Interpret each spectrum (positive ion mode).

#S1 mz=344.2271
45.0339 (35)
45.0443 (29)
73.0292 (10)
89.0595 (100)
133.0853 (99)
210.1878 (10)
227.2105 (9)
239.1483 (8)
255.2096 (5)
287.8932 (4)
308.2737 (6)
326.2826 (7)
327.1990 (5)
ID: [M+NH4]+ of C14H30O8: heptaethylene glycol, OCCOCCOCCOCCOCCOCCOCCO. Likely class: Organooxygen compounds. Observed at 89.9 min.
Chance of each structure for C14H30O8 [M+NH4]+: heptaethylene glycol, OCCOCCOCCOCCOCCOCCOCCO (0.95); something else (0.05)
Assigned peaks: 327.1990 = C14H31O8+; 239.1483 = C10H23O6+ from *OCCOCCOCCOCCOCCO; 133.0853 = C6H13O3+ from *CCOCCOCCO; 89.0595 = C4H9O2+ from *CCOCCO; 73.0292 = C3H5O2+; 45.0339 = C2H5O+

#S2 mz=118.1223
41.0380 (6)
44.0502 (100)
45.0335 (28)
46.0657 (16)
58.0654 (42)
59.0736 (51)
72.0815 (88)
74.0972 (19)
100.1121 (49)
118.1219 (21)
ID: Level 2: N,N-Diethylethanolamine | C6H15NO | [M+H]+ | CCN(CC)CCO. Observed at 89.4 min.
Assigned peaks: 118.1219 = C6H16NO+ precursor; 100.1121 = C6H14N+; 74.0972 = C4H12N+; 72.0815 = C4H10N+; 58.0654 = C3H8N+; 46.0657 = C2H8N+; 45.0335 = C2H5O+; 44.0502 = C2H6N+

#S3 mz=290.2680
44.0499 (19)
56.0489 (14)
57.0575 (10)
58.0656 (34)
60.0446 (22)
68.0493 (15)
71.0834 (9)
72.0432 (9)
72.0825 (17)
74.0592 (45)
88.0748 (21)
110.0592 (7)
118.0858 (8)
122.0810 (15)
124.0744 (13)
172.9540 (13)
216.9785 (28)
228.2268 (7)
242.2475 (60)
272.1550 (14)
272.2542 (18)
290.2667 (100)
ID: Ion formula C16H36NO3+; adduct and structure open. Observed at 89.7 min.
Assigned peaks: 290.2667 = C16H36NO3+ precursor; 242.2475 = C15H32NO+; 122.0810 = C4H12NO3+; 118.0858 = C5H12NO2+; 88.0748 = C4H10NO+; 74.0592 = C3H8NO+; 72.0432 = C3H6NO+; 68.0493 = C4H6N+; 60.0446 = C2H6NO+; 58.0656 = C3H8N+; 56.0489 = C3H6N+; 44.0499 = C2H6N+

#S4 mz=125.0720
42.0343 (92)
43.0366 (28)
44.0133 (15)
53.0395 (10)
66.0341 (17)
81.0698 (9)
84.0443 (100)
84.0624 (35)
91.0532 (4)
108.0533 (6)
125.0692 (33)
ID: Ion formula C6H9N2O+; adduct and structure open. Observed at 89.0 min.
Assigned peaks: 84.0443 = C4H6NO+; 66.0341 = C4H4N+; 53.0395 = C4H5+; 44.0133 = CH2NO+; 42.0343 = C2H4N+

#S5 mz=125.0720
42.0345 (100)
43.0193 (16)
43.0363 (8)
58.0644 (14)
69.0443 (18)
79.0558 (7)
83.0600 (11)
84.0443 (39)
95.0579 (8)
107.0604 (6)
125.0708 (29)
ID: Ion formula C6H9N2O+; adduct and structure open. Observed at 89.3 min.
Assigned peaks: 125.0708 = C6H9N2O+ precursor; 107.0604 = C6H7N2+; 84.0443 = C4H6NO+; 83.0600 = C4H7N2+; 69.0443 = C3H5N2+; 58.0644 = C3H8N+; 42.0345 = C2H4N+

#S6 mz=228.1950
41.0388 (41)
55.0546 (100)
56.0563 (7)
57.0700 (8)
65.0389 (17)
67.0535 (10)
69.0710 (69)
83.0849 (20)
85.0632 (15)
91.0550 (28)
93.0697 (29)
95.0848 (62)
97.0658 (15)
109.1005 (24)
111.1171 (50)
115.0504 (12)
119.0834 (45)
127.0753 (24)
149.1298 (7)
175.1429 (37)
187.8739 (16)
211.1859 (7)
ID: Ion formula C13H26NO2+; adduct and structure open. Observed at 89.2 min.
Assigned peaks: 127.0753 = C7H11O2+; 111.1171 = C8H15+; 109.1005 = C8H13+; 95.0848 = C7H11+; 93.0697 = C7H9+; 91.0550 = C7H7+; 83.0849 = C6H11+; 67.0535 = C5H7+; 65.0389 = C5H5+; 57.0700 = C4H9+; 55.0546 = C4H7+; 41.0388 = C3H5+

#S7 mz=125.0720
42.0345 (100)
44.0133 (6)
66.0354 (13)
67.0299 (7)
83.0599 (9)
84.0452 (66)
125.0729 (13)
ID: Ion formula C6H9N2O+; adduct and structure open. Observed at 89.2 min.
Assigned peaks: 84.0452 = C4H6NO+; 83.0599 = C4H7N2+; 67.0299 = C3H3N2+; 44.0133 = CH2NO+; 42.0345 = C2H4N+

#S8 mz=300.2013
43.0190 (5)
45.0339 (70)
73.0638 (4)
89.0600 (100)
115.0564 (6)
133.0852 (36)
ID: [M+NH4]+ of C12H26O7: Hexaethylene glycol, OCCOCCOCCOCCOCCOCCO. Observed at 89.1 min.
Chance of each structure for C12H26O7 [M+NH4]+: Hexaethylene glycol, OCCOCCOCCOCCOCCOCCO (0.90); something else (0.10)
Assigned peaks: 133.0852 = C6H13O3+ from *CCOCCOCCO; 89.0600 = C4H9O2+ from *CCOCCO; 73.0638 = C4H9O+; 45.0339 = C2H5O+

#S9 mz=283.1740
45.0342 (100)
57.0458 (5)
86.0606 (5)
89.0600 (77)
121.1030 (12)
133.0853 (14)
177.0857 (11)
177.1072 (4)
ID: [M+H]+ of C12H26O7: Hexaethylene glycol, OCCOCCOCCOCCOCCOCCO. Likely class: Organooxygen compounds. Observed at 89.6 min.
Chance of each structure for C12H26O7 [M+H]+: Hexaethylene glycol, OCCOCCOCCOCCOCCOCCO (0.95); something else (0.05)
Assigned peaks: 133.0853 = C6H13O3+ from *CCOCCOCCO; 89.0600 = C4H9O2+ from *CCOCCO; 45.0342 = C2H5O+

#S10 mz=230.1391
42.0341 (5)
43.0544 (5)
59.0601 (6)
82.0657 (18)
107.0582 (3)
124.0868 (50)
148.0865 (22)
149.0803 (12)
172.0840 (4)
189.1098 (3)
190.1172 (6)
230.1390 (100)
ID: Ion formula C12H16N5+; adduct and structure open. Observed at 88.9 min.
Assigned peaks: 230.1390 = C12H16N5+ precursor; 148.0865 = C8H10N3+; 124.0868 = C6H10N3+; 82.0657 = C5H8N+; 59.0601 = C2H7N2+; 43.0544 = C3H7+; 42.0341 = C2H4N+

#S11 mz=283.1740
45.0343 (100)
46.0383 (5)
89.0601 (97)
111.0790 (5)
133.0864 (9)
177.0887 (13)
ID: [M+H]+ of C12H26O7: Hexaethylene glycol, OCCOCCOCCOCCOCCOCCO. Observed at 89.6 min.
Chance of each structure for C12H26O7 [M+H]+: Hexaethylene glycol, OCCOCCOCCOCCOCCOCCO (0.96); something else (0.04)
Assigned peaks: 133.0864 = C6H13O3+ from *CCOCCOCCO; 89.0601 = C4H9O2+ from *CCOCCO; 45.0343 = C2H5O+

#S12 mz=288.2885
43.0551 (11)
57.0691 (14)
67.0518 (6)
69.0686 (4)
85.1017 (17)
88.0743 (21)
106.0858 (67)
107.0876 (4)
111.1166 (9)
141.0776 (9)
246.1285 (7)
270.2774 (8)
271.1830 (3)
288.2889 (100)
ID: Ion formula C17H38NO2+; adduct and structure open. Observed at 89.0 min.
Assigned peaks: 288.2889 = C17H38NO2+ precursor; 270.2774 = C17H36NO+; 111.1166 = C8H15+; 85.1017 = C6H13+; 57.0691 = C4H9+; 43.0551 = C3H7+

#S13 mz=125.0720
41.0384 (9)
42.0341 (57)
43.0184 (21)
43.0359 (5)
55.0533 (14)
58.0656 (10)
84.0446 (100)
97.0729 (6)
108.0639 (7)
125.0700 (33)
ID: Ion formula C6H9N2O+; adduct and structure open. Observed at 89.6 min.
Assigned peaks: 125.0700 = C6H9N2O+ precursor; 84.0446 = C4H6NO+; 58.0656 = C3H8N+; 55.0533 = C4H7+; 43.0184 = C2H3O+; 42.0341 = C2H4N+; 41.0384 = C3H5+

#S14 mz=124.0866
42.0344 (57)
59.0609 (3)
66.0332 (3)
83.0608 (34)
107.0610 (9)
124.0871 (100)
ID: Ion formula C6H10N3+; adduct and structure open. Observed at 89.8 min.
Assigned peaks: 124.0871 = C6H10N3+ precursor; 107.0610 = C6H7N2+; 83.0608 = C4H7N2+; 66.0332 = C4H4N+; 59.0609 = C2H7N2+; 42.0344 = C2H4N+

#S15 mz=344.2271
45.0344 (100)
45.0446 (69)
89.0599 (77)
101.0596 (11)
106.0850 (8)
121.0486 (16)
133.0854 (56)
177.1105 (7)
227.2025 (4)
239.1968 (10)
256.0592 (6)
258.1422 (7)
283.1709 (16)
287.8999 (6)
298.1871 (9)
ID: [M+NH4]+ of C14H30O8: heptaethylene glycol, OCCOCCOCCOCCOCCOCCOCCO. Likely class: Organooxygen compounds. Observed at 89.3 min.
Chance of each structure for C14H30O8 [M+NH4]+: heptaethylene glycol, OCCOCCOCCOCCOCCOCCOCCO (0.94); something else (0.06)
Assigned peaks: 298.1871 = C12H28NO7+; 133.0854 = C6H13O3+ from *CCOCCOCCO; 121.0486 = C4H9O4+; 101.0596 = C5H9O2+; 89.0599 = C4H9O2+ from *CCOCCO; 45.0344 = C2H5O+

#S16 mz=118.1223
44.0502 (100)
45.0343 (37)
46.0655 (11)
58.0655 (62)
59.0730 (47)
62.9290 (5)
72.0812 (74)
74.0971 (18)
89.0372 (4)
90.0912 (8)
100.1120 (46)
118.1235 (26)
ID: Level 2: N,N-Diethylethanolamine | C6H15NO | [M+H]+ | CCN(CC)CCO. Observed at 90.0 min.
Assigned peaks: 118.1235 = C6H16NO+ precursor; 100.1120 = C6H14N+; 74.0971 = C4H12N+; 72.0812 = C4H10N+; 58.0655 = C3H8N+; 46.0655 = C2H8N+; 45.0343 = C2H5O+; 44.0502 = C2H6N+

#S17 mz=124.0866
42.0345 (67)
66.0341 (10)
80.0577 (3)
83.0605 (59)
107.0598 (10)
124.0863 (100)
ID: Ion formula C6H10N3+; adduct and structure open. Observed at 89.8 min.
Assigned peaks: 124.0863 = C6H10N3+ precursor; 107.0598 = C6H7N2+; 83.0605 = C4H7N2+; 66.0341 = C4H4N+; 42.0345 = C2H4N+

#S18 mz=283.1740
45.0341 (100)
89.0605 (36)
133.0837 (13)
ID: [M+H]+ of C12H26O7: Hexaethylene glycol, OCCOCCOCCOCCOCCOCCO. Observed at 89.0 min.
Chance of each structure for C12H26O7 [M+H]+: Hexaethylene glycol, OCCOCCOCCOCCOCCOCCO (0.96); something else (0.04)
Assigned peaks: 89.0605 = C4H9O2+ from *CCOCCO; 45.0341 = C2H5O+

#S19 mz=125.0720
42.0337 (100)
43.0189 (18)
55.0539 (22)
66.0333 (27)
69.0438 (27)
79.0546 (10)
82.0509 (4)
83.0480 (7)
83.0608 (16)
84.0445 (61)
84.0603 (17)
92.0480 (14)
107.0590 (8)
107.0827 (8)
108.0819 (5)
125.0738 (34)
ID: Ion formula C6H9N2O+; adduct and structure open. Observed at 89.8 min.
Assigned peaks: 84.0445 = C4H6NO+; 83.0608 = C4H7N2+; 83.0480 = C5H7O+; 69.0438 = C3H5N2+; 66.0333 = C4H4N+; 55.0539 = C4H7+; 42.0337 = C2H4N+

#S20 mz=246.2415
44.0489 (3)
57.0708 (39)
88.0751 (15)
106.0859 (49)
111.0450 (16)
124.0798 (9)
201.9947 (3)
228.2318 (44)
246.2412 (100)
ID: Ion formula C14H32NO2+; adduct and structure open. Observed at 89.9 min.
Assigned peaks: 246.2412 = C14H32NO2+ precursor; 228.2318 = C14H30NO+; 57.0708 = C4H9+

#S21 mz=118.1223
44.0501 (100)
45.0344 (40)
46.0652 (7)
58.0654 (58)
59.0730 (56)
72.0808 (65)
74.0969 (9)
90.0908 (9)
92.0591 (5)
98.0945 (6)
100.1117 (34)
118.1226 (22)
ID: Neutral formula C6H15NO ([M+H]+); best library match N,N-Diethylethanolamine, SMILES CCN(CC)CCO. Observed at 89.4 min.
Assigned peaks: 118.1226 = C6H16NO+ precursor; 100.1117 = C6H14N+; 74.0969 = C4H12N+; 72.0808 = C4H10N+; 58.0654 = C3H8N+; 46.0652 = C2H8N+; 45.0344 = C2H5O+; 44.0501 = C2H6N+

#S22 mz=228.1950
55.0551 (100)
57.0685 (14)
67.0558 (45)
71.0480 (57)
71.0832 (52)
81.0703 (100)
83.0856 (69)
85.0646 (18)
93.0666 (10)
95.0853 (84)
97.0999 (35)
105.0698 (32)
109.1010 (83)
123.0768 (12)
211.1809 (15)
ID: Ion formula C13H26NO2+; adduct and structure open. Observed at 89.2 min.
Assigned peaks: 109.1010 = C8H13+; 105.0698 = C8H9+; 95.0853 = C7H11+; 85.0646 = C5H9O+; 83.0856 = C6H11+; 81.0703 = C6H9+; 71.0480 = C4H7O+; 55.0551 = C4H7+

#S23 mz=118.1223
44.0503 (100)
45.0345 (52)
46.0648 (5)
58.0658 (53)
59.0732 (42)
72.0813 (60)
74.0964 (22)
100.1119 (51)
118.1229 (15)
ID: Neutral formula C6H15NO ([M+H]+); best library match N,N-Diethylethanolamine, SMILES CCN(CC)CCO. No standard was run, so an isomer is possible. Observed at 90.0 min.
Assigned peaks: 118.1229 = C6H16NO+ precursor; 100.1119 = C6H14N+; 74.0964 = C4H12N+; 72.0813 = C4H10N+; 58.0658 = C3H8N+; 46.0648 = C2H8N+; 44.0503 = C2H6N+

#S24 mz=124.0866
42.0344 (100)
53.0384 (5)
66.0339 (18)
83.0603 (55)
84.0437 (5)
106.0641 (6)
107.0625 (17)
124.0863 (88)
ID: Ion formula C6H10N3+; adduct and structure open. Observed at 89.2 min.
Assigned peaks: 124.0863 = C6H10N3+ precursor; 83.0603 = C4H7N2+; 66.0339 = C4H4N+; 53.0384 = C4H5+; 42.0344 = C2H4N+

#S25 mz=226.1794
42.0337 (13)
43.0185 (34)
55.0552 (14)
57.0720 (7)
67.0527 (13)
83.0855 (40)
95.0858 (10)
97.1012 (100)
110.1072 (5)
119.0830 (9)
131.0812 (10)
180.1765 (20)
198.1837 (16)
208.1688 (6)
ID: Ion formula C13H24NO2+; adduct and structure open. Observed at 89.5 min.
Assigned peaks: 208.1688 = C13H22NO+; 198.1837 = C12H24NO+; 97.1012 = C7H13+; 95.0858 = C7H11+; 83.0855 = C6H11+; 43.0185 = C2H3O+; 42.0337 = C2H4N+

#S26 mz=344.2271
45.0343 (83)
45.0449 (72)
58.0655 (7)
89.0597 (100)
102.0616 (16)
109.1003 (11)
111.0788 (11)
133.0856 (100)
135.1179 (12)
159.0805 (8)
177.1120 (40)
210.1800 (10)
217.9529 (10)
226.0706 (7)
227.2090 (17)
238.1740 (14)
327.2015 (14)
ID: [M+NH4]+ of C14H30O8: heptaethylene glycol, OCCOCCOCCOCCOCCOCCOCCO. Observed at 89.4 min.
Chance of each structure for C14H30O8 [M+NH4]+: heptaethylene glycol, OCCOCCOCCOCCOCCOCCOCCO (0.95); something else (0.05)
Assigned peaks: 327.2015 = C14H31O8+; 177.1120 = C8H17O4+ from *CCOCCOCCOCCO; 159.0805 = C11H11O+; 133.0856 = C6H13O3+ from *CCOCCOCCO; 109.1003 = C8H13+; 89.0597 = C4H9O2+ from *CCOCCO; 45.0343 = C2H5O+

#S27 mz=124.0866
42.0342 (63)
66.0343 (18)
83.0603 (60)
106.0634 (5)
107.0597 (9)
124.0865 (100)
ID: Ion formula C6H10N3+; adduct and structure open. Observed at 89.2 min.
Assigned peaks: 124.0865 = C6H10N3+ precursor; 107.0597 = C6H7N2+; 83.0603 = C4H7N2+; 66.0343 = C4H4N+; 42.0342 = C2H4N+

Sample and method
Source: Homo sapiens
Mass spectrometer: 6545 Q-TOF LC/MS
Project: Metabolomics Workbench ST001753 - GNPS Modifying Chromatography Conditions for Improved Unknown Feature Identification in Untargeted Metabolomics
